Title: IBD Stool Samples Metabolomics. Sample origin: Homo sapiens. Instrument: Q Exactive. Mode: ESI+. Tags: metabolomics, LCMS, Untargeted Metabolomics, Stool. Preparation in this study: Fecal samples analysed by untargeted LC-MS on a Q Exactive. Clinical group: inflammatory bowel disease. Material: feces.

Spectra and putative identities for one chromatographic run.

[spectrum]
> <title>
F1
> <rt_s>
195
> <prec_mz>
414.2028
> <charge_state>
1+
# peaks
56.9333:57
70.0654:81 <C4H8N+>
71.0042:50
123.0444:170 <C7H7O2+>
130.0655:95 <C9H8N+>
157.7997:64
159.0918:429 <C10H11N2+>
180.1023:84 <C10H14NO2+>
185.8168:59
187.0877:79 <C11H11N2O+>
188.0711:999 <C11H10NO2+>
189.0743:83
205.0976:511 <C11H13N2O2+>
246.2171:62
288.3596:65
312.2560:63
321.3305:61
323.1393:260 <C19H19N2O3+>
324.1412:78
355.0488:69
369.1444:299 <C20H21N2O5+>
Call: Composition C22H28N3O5+; not identified further. Estimated probability 0.93.

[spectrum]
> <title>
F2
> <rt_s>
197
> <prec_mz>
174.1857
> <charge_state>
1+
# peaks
55.0547:113 <C4H7+>
57.0704:35
69.0702:199 <C5H9+>
83.0857:407 <C6H11+>
84.0891:27
86.0966:78 <C5H12N+>
87.0442:73
91.8889:42
97.1014:149 <C7H13+>
100.1122:225 <C6H14N+>
101.1156:44
106.9921:95
125.0027:117
128.1074:31
128.1436:92 <C8H18N+>
129.1470:22
148.0187:21
156.1749:999 <C10H22N+>
157.1783:78
158.0033:53
174.1857:88 <C10H24NO+ (precursor)>
Call: Likely formula C10H23NO ([M+H]+, ion C10H24NO+). Estimated probability 0.96.

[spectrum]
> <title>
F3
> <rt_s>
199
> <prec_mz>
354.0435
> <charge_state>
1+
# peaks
52.0456:5
62.0512:6
67.0514:7
86.0966:6
86.9330:6
105.0336:43 <C7H5O+>
117.8554:6
245.0602:22 <C17H9O2+>
272.0709:109 <C18H10NO2+>
273.0750:25
274.0865:11 <C18H12NO2+>
275.0579:19 <C17H9NO3+•>
276.0659:38 <C17H10NO3+>
287.0566:9
325.0405:10
326.8530:8
329.2903:7
354.0434:999 <C18H12NO5S+ (precursor)>
Call: Likely formula C18H11NO5S ([M+H]+, ion C18H12NO5S+). Estimated probability 0.94.
Chance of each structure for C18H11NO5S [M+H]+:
  2-(1,3-dioxoinden-2-yl)quinoline-8-sulfonic acid, O=C1c2ccccc2C(=O)C1c1ccc2cccc(S(=O)(=O)O)c2n1 (0.34)
  9-hydroxy-3-oxo-1-phenylbenzo[f]isoindole-4-sulfonic acid, O=C1N=C(c2ccccc2)c2c1c(S(=O)(=O)O)c1ccccc1c2O (0.08)
  2-(1,3-dioxoinden-2-yl)quinoline-6-sulfonic acid, O=C1c2ccccc2C(=O)C1c1ccc2cc(S(=O)(=O)O)ccc2n1 (0.05)
  none of these (0.53)

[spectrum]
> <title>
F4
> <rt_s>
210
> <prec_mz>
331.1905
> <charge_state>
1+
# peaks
74.0184:48
81.0702:55 <C6H9+>
105.0701:93 <C8H9+>
111.0803:64 <C7H11O+>
123.0444:58 <C7H7O2+>
147.0446:345 <C9H7O2+>
149.0602:71 <C9H9O2+>
157.9870:62
277.1581:73
287.1841:70
331.1907:999 <C20H27O4+ (precursor)>
Call: Composition C20H27O4+; not identified further. Estimated probability 0.99.

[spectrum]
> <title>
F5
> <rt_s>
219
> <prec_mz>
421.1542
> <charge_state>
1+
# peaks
80.9481:30
90.9767:38
116.0709:29
169.0531:159 <C8H10ClN2+>
178.0783:56
180.0812:125 <C13H10N+>
190.0657:39 <C14H8N+>
192.0812:122 <C14H10N+>
206.0842:118 <C14H10N2+•>
207.0922:999 <C14H11N2+>
208.0958:138
235.0984:108 <C14H11N4+ (piece *Cc1ccc(-c2ccccc2-c2nn[nH]n2)cc1)>
258.1031:121 <C17H12N3+>
259.0872:30 <C17H11N2O+>
281.0945:35
322.1344:39
339.1612:133 <C22H19N4+>
340.1655:29
360.1269:46
375.1381:107
393.1524:35
403.1432:27 <C22H20ClN6+>
Call: C22H21ClN6O, seen as [M+H]+. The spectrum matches Losartan Carboxaldehyde, CCCCc1nc(Cl)c(C=O)n1Cc1ccc(-c2ccccc2-c2nn[nH]n2)cc1 (MSI level 2). (Organoheterocyclic compounds / Azoles)

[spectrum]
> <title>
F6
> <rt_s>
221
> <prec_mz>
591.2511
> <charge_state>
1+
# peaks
108.0448:72
265.0904:53
266.0979:722
267.1011:118
292.1132:231
293.1188:46
299.1401:78
300.1428:53
308.1450:367
309.1488:57
310.1605:56
334.1592:51 <C25H20N+>
343.1664:129
378.1505:64
396.1616:131 <C23H23FNO4+>
438.2090:130 <C26H29FNO4+>
439.2125:49
456.2188:999
457.2220:287
466.2318:140 <C32H31FO2+•>
467.2363:66
482.1971:66
Call: Likely formula C33H35FN2O7 ([M+H]+, ion C33H36FN2O7+). Class: Pyrroles. Estimated probability 0.98.

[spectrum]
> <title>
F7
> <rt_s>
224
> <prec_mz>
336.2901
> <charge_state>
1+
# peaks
55.0547:25 <C4H7+>
77.1054:26
79.0546:23 <C6H7+>
80.0497:176 <C5H6N+>
81.0703:27 <C6H9+>
85.0286:49 <C4H5O2+>
91.8880:59
91.8906:47
95.0855:31 <C7H11+>
100.1086:26
100.8613:22
110.0847:25
135.1174:28 <C10H15+>
173.1330:30 <C13H17+>
179.1191:29
205.1773:25
212.0742:64
272.2403:29
336.2901:999 <C21H38NO2+ (precursor)>
Call: Composition C21H38NO2+; not identified further. Estimated probability 0.97.

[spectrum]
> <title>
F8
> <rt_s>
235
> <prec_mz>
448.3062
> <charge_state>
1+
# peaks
76.0396:512 <C2H6NO2+>
81.0701:124 <C6H9+>
107.0857:113 <C8H11+>
133.1016:128 <C10H13+>
157.1014:111 <C12H13+>
158.0813:359 <C7H12NO3+ (piece *C(C)CCC(=O)NCC(=O)O)>
159.1170:152 <C12H15+>
185.1330:113 <C14H17+>
199.1489:174 <C15H19+>
209.1328:379 <C16H17+>
211.1488:125 <C16H19+>
213.1642:237 <C16H21+>
223.1483:128 <C17H19+>
227.1433:265 <C16H19O+>
227.1796:158 <C17H23+>
319.2424:480 <C24H31+>
320.2458:142
337.2529:879 <C24H33O+>
338.2561:187
412.2851:999 <C26H38NO3+>
413.2881:333
430.2971:118 <C26H40NO4+>
Call: [M+H-H2O]+, C26H43NO6, CC(CCC(=O)NCC(=O)O)C1CCC2C3C(O)CC4CC(O)CCC4(C)C3CC(O)C12C, glycocholic acid [level 2]

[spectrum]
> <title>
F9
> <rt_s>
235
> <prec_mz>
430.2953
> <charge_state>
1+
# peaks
76.0396:682 <C2H6NO2+>
81.0701:149 <C6H9+>
85.0650:158 <C5H9O+>
95.0856:167 <C7H11+>
107.0858:172 <C8H11+>
119.0859:175 <C9H11+>
145.1015:190 <C11H13+>
158.0814:422 <C7H12NO3+>
159.1171:231 <C12H15+>
199.1490:251 <C15H19+>
201.1643:148 <C15H21+>
209.1329:505 <C16H17+>
211.1487:164 <C16H19+>
213.1643:285 <C16H21+>
227.1433:422 <C16H19O+>
227.1794:178 <C17H23+>
319.2427:619 <C24H31+>
337.2531:999 <C24H33O+>
338.2563:280
412.2851:967 <C26H38NO3+>
413.2883:295
430.2938:280 <C26H40NO4+ (precursor)>
Call: Composition C26H40NO4+; not identified further. Class: Steroids and steroid derivatives. Estimated probability 1.00.

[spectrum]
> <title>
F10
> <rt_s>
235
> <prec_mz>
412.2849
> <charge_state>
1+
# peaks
76.0396:919 <C2H6NO2+>
81.0702:190 <C6H9+>
95.0858:284 <C7H11+>
107.0859:254 <C8H11+>
119.0860:181 <C9H11+>
121.1017:199 <C9H13+>
133.1019:241 <C10H13+>
145.1019:188 <C11H13+>
158.0814:445 <C7H12NO3+>
159.1174:313 <C12H15+>
199.1490:185 <C15H19+>
201.1646:280 <C15H21+>
209.1326:357 <C16H17+>
211.1491:205 <C16H19+>
213.1643:340 <C16H21+>
215.1800:195 <C16H23+>
227.1436:230 <C16H19O+>
227.1801:222 <C17H23+>
319.2429:533 <C24H31+>
337.2528:999 <C24H33O+>
338.2566:270
412.2850:821 <C26H38NO3+ (precursor)>
Call: Level 3: related to the [M+H-2H2O]+ ion of Glycoursodeoxycholic acid, CC(CCC(=O)NCC(=O)O)C1CCC2C3C(O)CC4CC(O)CCC4(C)C3CCC12C, with -H2 (-2.0157 Da). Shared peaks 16, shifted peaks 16. That gives C26H38NO3+. Treat the relationship as a lead only. Possibly an in-source product of F8.

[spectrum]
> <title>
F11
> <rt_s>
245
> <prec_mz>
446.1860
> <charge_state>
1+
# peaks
100.1122:468 <C6H14N+>
101.1157:50
103.0544:71 <C8H7+>
111.0555:86 <C5H7N2O+>
120.0560:104 <C6H6N3+>
121.0650:262 <C8H9O+>
131.0607:131 <C8H7N2+>
139.0506:137 <C6H7N2O2+>
148.0219:62 <C8H6NS+>
150.0664:115 <C7H8N3O+>
166.0325:54 <C8H8NOS+>
167.0164:748 <C8H7O2S+>
168.0198:63
256.1082:71
286.0645:535 <C14H12N3O2S+>
287.0678:102
304.0753:213 <C14H14N3O3S+>
321.1018:999 <C14H17N4O3S+>
322.0860:75 <C14H16N3O4S+>
322.1048:192
347.0810:187 <C15H15N4O4S+>
348.0852:54
Call: Likely formula C21H27N5O4S ([M+H]+, ion C21H28N5O4S+). Class: Benzene and substituted derivatives. Estimated probability 0.97.

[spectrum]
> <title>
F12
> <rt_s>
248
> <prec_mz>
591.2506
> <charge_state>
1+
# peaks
108.0445:133 <C6H6NO+>
180.1022:301 <C10H14NO2+>
250.1022:286 <C17H13FN+>
265.0897:87
266.0977:664
267.1015:154
276.1178:93
289.1547:99 <C16H21N2O3+>
292.1141:272 <C19H15FNO+>
292.1499:233 <C20H19FN+>
301.1556:120
303.1706:102 <C17H23N2O3+>
308.1446:261
343.1667:124
396.1607:140
438.2092:91 <C26H29FNO4+>
440.2232:364
441.2263:204
456.2186:999
457.2219:268
466.2031:146
482.1968:171
Call: Likely formula C33H35FN2O7 ([M+H]+, ion C33H36FN2O7+). Class: Pyrroles. Estimated probability 0.96.

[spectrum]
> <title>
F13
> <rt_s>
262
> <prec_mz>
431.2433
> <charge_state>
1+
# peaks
76.0396:131
107.0857:91 <C8H11+>
121.0651:248 <C8H9O+>
135.0808:131 <C9H11O+>
147.0808:999 <C10H11O+>
159.0805:125 <C11H11O+>
171.0806:318 <C12H11O+>
173.0964:636 <C12H13O+>
197.0967:107 <C14H13O+>
211.1122:105 <C15H15O+>
223.1119:130 <C16H15O+>
225.1276:339 <C16H17O+>
226.1356:123 <C16H18O+•>
227.1435:179 <C16H19O+>
237.1278:124 <C17H17O+>
263.1433:178
265.1588:155 <C19H21O+>
277.1587:167
305.1540:163
323.1643:240
413.2324:255 <C25H33O5+>
414.3001:150
Call: Budesonide, CCCC1OC2CC3C4CCC5=CC(=O)C=CC5(C)C4C(O)CC3(C)C2(C(=O)CO)O1 or a close isomer (C25H34O6, [M+H]+). Class: Steroids and steroid derivatives. Estimated probability 0.90.
Chance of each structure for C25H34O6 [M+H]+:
  Budesonide, CCCC1OC2CC3C4CCC5=CC(=O)C=CC5(C)C4C(O)CC3(C)C2(C(=O)CO)O1 (0.32)
  CCCC1OCC2(O)C(=O)C3(C)CC(O)C4C(CCC5=CC(=O)C=CC54C)C3CC2O1 (0.11)
  CCCC1OC2CC3C4CCC5=CC(=O)C=CC5(C)C4C(O)CC3(C)C(=O)C2(CO)O1 (0.08)
  CCCC1OC2(CC3C4CCC5=CC(=O)C=CC5(C)C4C(O)CC3(C)C2C(=O)CO)O1 (0.07)
  CC12C=CC(=O)C=C1CCC1C2C(O)CC2(C)C1CC1OCCCCOC12C(=O)CO (0.04)
  none of these (0.38)

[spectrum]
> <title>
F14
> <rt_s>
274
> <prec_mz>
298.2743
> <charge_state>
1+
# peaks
56.0500:63 <C3H6N+>
57.0704:49 <C4H9+>
67.0546:118 <C5H7+>
69.0702:125 <C5H9+>
79.0545:59 <C6H7+>
81.0701:148 <C6H9+>
82.0654:47 <C5H8N+>
83.0857:76 <C6H11+>
87.0442:54
89.0596:75
93.0700:52 <C7H9+>
95.0856:176 <C7H11+>
97.1013:56 <C7H13+>
107.0857:63 <C8H11+>
109.1013:93 <C8H13+>
133.1016:56 <C10H13+>
149.0964:51
250.2532:98 <C17H32N+>
262.2531:63 <C18H32N+>
280.2636:999 <C18H34NO+>
281.2670:197
283.1756:51
Call: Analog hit: SPB 17:1;O2 | [M+H]+ | delta +12.0000 | +C. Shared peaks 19, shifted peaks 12. Likely C18H35NO2, observed as [M+H]+. The scaffold is a hypothesis.

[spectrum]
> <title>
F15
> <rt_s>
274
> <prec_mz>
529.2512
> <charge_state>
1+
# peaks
80.9480:45
97.0650:99 <C6H9O+>
115.0754:62 <C6H11O2+>
167.0057:42
238.1028:120 <C16H13FN+>
250.0291:44
250.1028:486 <C17H13FN+>
251.1063:106
276.1184:158 <C19H15FN+>
280.1496:209 <C19H19FN+>
292.1497:232 <C20H19FN+>
294.1298:109 <C19H17FNO+>
318.1652:109 <C22H21FN+>
334.1603:109
336.1765:344
337.1795:81
376.2059:62 <C28H26N+>
394.2181:999
395.2216:300
417.9910:58
420.1992:46
525.9307:51
Call: Likely formula C32H33FN2O4 ([M+H]+, ion C32H34FN2O4+). Class: Pyrroles. Estimated probability 0.88.
Chance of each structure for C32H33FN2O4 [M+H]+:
  CC(=O)CC(O)CCn1c(-c2ccc(F)cc2)c(-c2ccccc2)c(C(=O)Nc2ccccc2O)c1C(C)C (in silico) (0.15)
  CC(=O)CC(O)CCn1c(-c2ccc(F)cc2)c(-c2ccccc2)c(C(=O)Nc2ccc(O)cc2)c1C(C)C (in silico) (0.06)
  none of these (0.79)

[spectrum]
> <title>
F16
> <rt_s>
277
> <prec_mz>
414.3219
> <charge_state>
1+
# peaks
55.0548:37
60.0813:140 <C3H10N+>
67.0547:51 <C5H7+>
69.0703:39
71.0860:38
81.0701:57 <C6H9+>
83.0857:59 <C6H11+>
85.0286:999 <C4H5O2+>
86.0320:40
95.0856:67 <C7H11+>
97.1013:54 <C7H13+>
103.0391:41 <C4H7O3+>
107.0856:34
119.0859:367 <C9H11+>
123.1172:32
129.0548:34
135.0808:40
137.1331:26
144.1025:49 <C7H14NO2+>
145.0499:51 <C6H9O4+>
147.1173:27
414.3218:508 <C23H44NO5+ (precursor)>
Call: Fragments are those of a acylcarnitine. Mass fits CAR 16:1;O, C23H43NO5, as [M+H]+. The places of the oxygens and of any double bond are not determined.

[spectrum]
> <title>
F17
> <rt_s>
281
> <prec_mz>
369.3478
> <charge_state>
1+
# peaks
55.0549:70 <C4H7+>
81.0702:113 <C6H9+>
83.0494:179 <C5H7O+>
85.0286:266 <C4H5O2+>
89.0598:78
91.0545:52 <C7H7+>
95.0856:88 <C7H11+>
96.9346:55
100.0758:999 <C5H10NO+>
101.0793:51
122.8316:55
168.0448:71
209.0784:63
209.8206:52
268.2636:316 <C17H34NO+>
281.0568:57
310.2743:617 <C19H36NO2+>
311.2777:173
313.0352:68
332.9245:63
341.6549:55
369.3472:541 <C22H45N2O2+ (precursor)>
Call: Composition C22H45N2O2+; not identified further. Estimated probability 0.93.

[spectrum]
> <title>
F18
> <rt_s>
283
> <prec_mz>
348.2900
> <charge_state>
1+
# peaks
55.0548:7
57.0704:10 <C4H9+>
69.0703:20 <C5H9+>
80.0497:246 <C5H6N+>
81.0530:14
81.0701:10 <C6H9+>
82.9452:16
83.0858:20 <C6H11+>
89.0598:5
90.9767:8
93.0701:6
95.0857:13 <C7H11+>
97.0649:7
97.1014:16 <C7H13+>
109.1015:5
121.1015:11 <C9H13+>
165.0917:9
208.1900:5
348.2900:999 <C22H38NO2+ (precursor)>
Call: Composition C22H38NO2+; not identified further. Estimated probability 1.00.

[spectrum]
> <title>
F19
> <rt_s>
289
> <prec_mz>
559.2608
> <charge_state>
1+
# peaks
120.0446:31
238.1026:40 <C16H13FN+>
249.0948:37
250.1029:669 <C17H13FN+>
251.1062:120
276.1184:226 <C19H15FN+>
277.1217:45
292.1498:340 <C20H19FN+>
293.1532:70
294.1654:57 <C20H21FN+>
302.1336:27
318.1657:58 <C22H21FN+>
320.1444:25
362.1555:71
380.1659:129
422.2129:114
423.2152:34
440.2235:999
441.2268:288
442.2290:27
466.2028:95
467.2075:27
Call: Likely formula C33H35FN2O5 ([M+H]+, ion C33H36FN2O5+). Class: Pyrroles. Estimated probability 1.00.

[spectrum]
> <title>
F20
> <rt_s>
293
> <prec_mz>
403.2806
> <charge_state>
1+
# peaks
60.0450:131 <C2H6NO+>
67.0548:56 <C5H7+>
69.0703:96 <C5H9+>
97.0651:72 <C6H9O+>
97.1015:58 <C7H13+>
106.0500:505 <C3H8NO3+>
109.1018:92 <C8H13+>
116.0345:116 <C4H6NO3+>
121.1016:57 <C9H13+>
135.1179:58 <C10H15+>
145.0611:999 <C5H9N2O3+>
163.0719:95 <C5H11N2O4+>
223.2061:255 <C15H27O+>
224.2096:64
252.2328:150 <C16H30NO+>
270.2433:100 <C16H32NO2+>
298.2382:335 <C17H32NO3+>
299.2408:78
322.8572:57
336.7298:61
367.2612:86
385.2700:159 <C20H37N2O5+>
Call: Likely formula C20H38N2O6 ([M+H]+, ion C20H39N2O6+). Class: Carboxylic acids and derivatives. Estimated probability 0.98.
Chance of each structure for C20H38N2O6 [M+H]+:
  CC(C)CCCCCCCCCC(O)CC(=O)NCC(=O)NC(CO)C(=O)O (in silico) (0.12)
  CCCCCCCCCCCCC(O)CC(=O)NCC(=O)NC(CO)C(=O)O (in silico) (0.06)
  none of these (0.82)

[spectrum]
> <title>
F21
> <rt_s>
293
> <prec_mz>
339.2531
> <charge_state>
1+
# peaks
69.0702:71 <C5H9+>
71.0495:98 <C4H7O+>
81.0701:92 <C6H9+>
95.0856:91 <C7H11+>
107.0857:65 <C8H11+>
109.1014:88 <C8H13+>
121.1015:69 <C9H13+>
125.0965:59 <C8H13O+>
133.1016:88 <C10H13+>
135.1171:58 <C10H15+>
147.1172:63 <C11H15+>
151.1120:427 <C10H15O+>
161.1327:53 <C12H17+>
251.2007:153 <C16H27O2+>
265.2530:73 <C18H33O+>
275.2372:164 <C19H31O+>
293.2480:66 <C19H33O2+>
303.2321:409 <C20H31O2+>
304.2357:87
321.2426:999 <C20H33O3+>
322.2461:246
339.2523:82 <C20H35O4+ (precursor)>
Call: Likely formula C20H34O4 ([M+H]+, ion C20H35O4+). Estimated probability 0.80.

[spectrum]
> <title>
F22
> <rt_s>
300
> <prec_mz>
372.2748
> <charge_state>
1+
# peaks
85.0286:293 <C4H5O2+>
90.9767:458
95.0855:91 <C7H11+>
107.0860:117 <C8H11+>
120.0811:96 <C8H10N+>
130.0658:406 <C9H8N+>
132.0810:144 <C9H10N+>
137.0601:435 <C8H9O2+>
147.1175:96 <C11H15+>
161.0965:78 <C11H13O+>
175.1123:75 <C12H15O+>
213.1645:161
243.1497:203
249.1388:315
277.1803:999 <C17H25O3+>
278.1837:196
295.1912:472 <C17H27O4+>
296.1944:100
319.2442:90
337.2529:237
355.2638:531
356.2679:75
Call: Composition C20H38NO5+; not identified further. Estimated probability 0.94.

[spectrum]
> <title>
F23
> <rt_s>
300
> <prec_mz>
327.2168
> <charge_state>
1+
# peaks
81.0701:96 <C6H9+>
83.0857:39
91.8886:38
95.0857:82 <C7H11+>
98.9842:47
107.0857:47 <C8H11+>
111.0444:140 <C6H7O2+>
121.1014:54 <C9H13+>
135.0812:40
135.1173:71 <C10H15+>
137.0602:999 <C8H9O2+>
138.0635:69
149.1328:55 <C11H17+>
161.0965:67 <C11H13O+>
175.1121:50 <C12H15O+>
203.1801:69 <C15H23+>
221.1911:41 <C15H25O+>
231.1743:125 <C16H23O+>
249.1858:118 <C16H25O2+>
277.1801:809 <C17H25O3+>
278.1836:152
295.1907:272 <C17H27O4+>
Call: Likely formula C18H30O5 ([M+H]+, ion C18H31O5+). Estimated probability 0.95.
Chance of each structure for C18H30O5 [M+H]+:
  11-(2-methoxy-3,4-dimethyl-5-oxofuran-2-yl)undecanoic acid, COC1(CCCCCCCCCCC(=O)O)OC(=O)C(C)=C1C (0.41)
  COC(=O)CCCCCCCCCCC1(O)OC(=O)C(C)=C1C (0.11)
  none of these (0.48)

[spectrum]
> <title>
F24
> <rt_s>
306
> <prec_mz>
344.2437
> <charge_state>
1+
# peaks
81.0701:40 <C6H9+>
95.0856:28
111.0443:122 <C6H7O2+>
121.1014:27
135.1172:47 <C10H15+>
137.0602:588 <C8H9O2+>
137.1329:27
138.0635:53
147.1172:41 <C11H15+>
161.0964:35
163.1118:29
175.1122:41 <C12H15O+>
203.1799:63 <C15H23+>
213.1642:34
231.1746:130 <C16H23O+>
232.1779:25
249.1852:117 <C16H25O2+>
277.1801:999 <C17H25O3+>
278.1834:196
295.1906:343 <C17H27O4+>
296.1937:60
309.2064:59 <C18H29O4+>
Call: Likely formula C18H30O5 ([M+NH4]+, ion C18H34NO5+). Estimated probability 0.98.
Chance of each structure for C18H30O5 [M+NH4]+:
  11-(2-methoxy-3,4-dimethyl-5-oxofuran-2-yl)undecanoic acid, COC1(CCCCCCCCCCC(=O)O)OC(=O)C(C)=C1C (0.21)
  COC(=O)CCCCCCCCCCC1(O)OC(=O)C(C)=C1C (0.05)
  methyl 13-oxo-13-(2-oxooxolan-3-yl)tridecanoate, COC(=O)CCCCCCCCCCCC(=O)C1CCOC1=O (0.04)
  none of these (0.70)

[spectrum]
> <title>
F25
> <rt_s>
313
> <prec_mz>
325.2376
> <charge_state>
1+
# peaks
69.0703:100 <C5H9+>
71.0495:117 <C4H7O+>
71.0859:139 <C5H11+>
81.0701:194 <C6H9+>
93.0701:99 <C7H9+>
95.0856:226 <C7H11+>
99.0806:92 <C6H11O+>
107.0857:96 <C8H11+>
109.0651:99 <C7H9O+>
109.1015:98 <C8H13+>
119.0857:89 <C9H11+>
133.1015:105 <C10H13+>
135.0809:82 <C9H11O+>
137.0966:418 <C9H13O+>
165.1277:388 <C11H17O+>
181.1591:100 <C12H21O+>
209.1904:171 <C14H25O+>
261.2217:282 <C18H29O+>
289.2164:673 <C19H29O2+>
290.2200:147
307.2271:999 <C19H31O3+>
308.2307:238
Call: Likely formula C19H32O4 ([M+H]+, ion C19H33O4+). Estimated probability 0.92.
